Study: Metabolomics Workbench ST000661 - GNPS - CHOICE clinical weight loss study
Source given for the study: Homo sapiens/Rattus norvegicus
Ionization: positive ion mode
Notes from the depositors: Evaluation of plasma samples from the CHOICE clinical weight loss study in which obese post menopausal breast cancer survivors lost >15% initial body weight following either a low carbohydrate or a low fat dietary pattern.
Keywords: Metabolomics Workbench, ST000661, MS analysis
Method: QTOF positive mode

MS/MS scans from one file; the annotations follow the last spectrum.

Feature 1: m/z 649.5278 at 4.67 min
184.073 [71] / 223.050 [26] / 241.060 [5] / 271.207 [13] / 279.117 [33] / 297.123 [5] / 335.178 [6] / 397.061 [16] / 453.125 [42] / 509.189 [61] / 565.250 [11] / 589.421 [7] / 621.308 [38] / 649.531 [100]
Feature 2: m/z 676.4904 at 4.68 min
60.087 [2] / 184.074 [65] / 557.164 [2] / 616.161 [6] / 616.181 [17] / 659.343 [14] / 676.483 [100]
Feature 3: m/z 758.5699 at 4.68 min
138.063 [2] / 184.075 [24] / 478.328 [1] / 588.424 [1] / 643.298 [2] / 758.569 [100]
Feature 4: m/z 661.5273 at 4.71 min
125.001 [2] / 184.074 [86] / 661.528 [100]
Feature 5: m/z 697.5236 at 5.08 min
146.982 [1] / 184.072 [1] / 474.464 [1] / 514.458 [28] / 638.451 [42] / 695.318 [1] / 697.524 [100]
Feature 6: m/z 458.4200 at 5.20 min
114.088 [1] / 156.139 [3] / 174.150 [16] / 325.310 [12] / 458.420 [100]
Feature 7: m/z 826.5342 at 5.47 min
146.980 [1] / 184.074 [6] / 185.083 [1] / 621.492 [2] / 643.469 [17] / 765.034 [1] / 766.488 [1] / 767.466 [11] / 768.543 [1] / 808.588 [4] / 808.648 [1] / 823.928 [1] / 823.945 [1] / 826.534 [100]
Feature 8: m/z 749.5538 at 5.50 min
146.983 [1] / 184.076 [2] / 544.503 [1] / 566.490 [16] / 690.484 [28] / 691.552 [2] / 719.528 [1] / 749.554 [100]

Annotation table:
1 (649.5278): Lipid: SM 30:0;O2 (C35H73N2O6P, [M+H]+). Only the total of carbons and double bonds is known.
Peaks: m/z 649.531 C35H74N2O6P+ (precursor) | m/z 271.207 C19H27O+ | m/z 184.073 C5H15NO4P+
2 (676.4904): Lipid: PC 28:1 (C36H70NO8P, [M+H]+).
Peaks: m/z 184.074 C5H15NO4P+
3 (758.5699): [M+H]+ of PC 34:2, C42H80NO8P (rule-based lipid annotation). Only the total of carbons and double bonds is known.
Peaks: m/z 758.569 C42H81NO8P+ (precursor) | m/z 478.328 C24H49NO6P+ | m/z 184.075 C12H10NO+
4 (661.5273): Likely formula C36H73N2O6P ([M+H]+, ion C36H74N2O6P+).
Peaks: m/z 661.528 C36H74N2O6P+ (precursor) | m/z 184.074 C5H15NO4P+
5 (697.5236): Lipid SM 32:1;O2 (C37H75N2O6P, [M+Na]+); chains and positions are not fixed.
Peaks: m/z 697.524 C37H75N2NaO6P+ (precursor) | m/z 638.451 C34H66NNaO6P+ (C3H9N lost) | m/z 514.458 C32H61NNaO2+
6 (458.4200): Likely formula C27H55NO4 ([M+H]+, ion C27H56NO4+). Class: Fatty Acyls.
Peaks: m/z 458.420 C27H56NO4+ (precursor) | m/z 325.310 C21H41O2+ | m/z 174.150 C9H20NO2+ | m/z 156.139 C9H18NO+
Candidates for C27H55NO4 [M+H]+, with the chance of each: CCCCCCCCCCCCCCCCCC(=O)OC(C)CN(CC(C)O)CC(C)O (in silico) 0.10 | something else 0.90
7 (826.5342): Likely formula C46H78NO8P ([M+Na]+, ion C46H78NNaO8P+).
Peaks: m/z 826.534 C46H78NNaO8P+ (precursor) | m/z 767.466 C43H69NaO8P+ (C3H9N lost)
8 (749.5538): Likely formula C41H79N2O6P ([M+Na]+, ion C41H79N2NaO6P+).
Peaks: m/z 749.554 C41H79N2NaO6P+ (precursor) | m/z 690.484 C38H70NNaO6P+ (C3H9N lost) | m/z 184.076 C12H10NO+
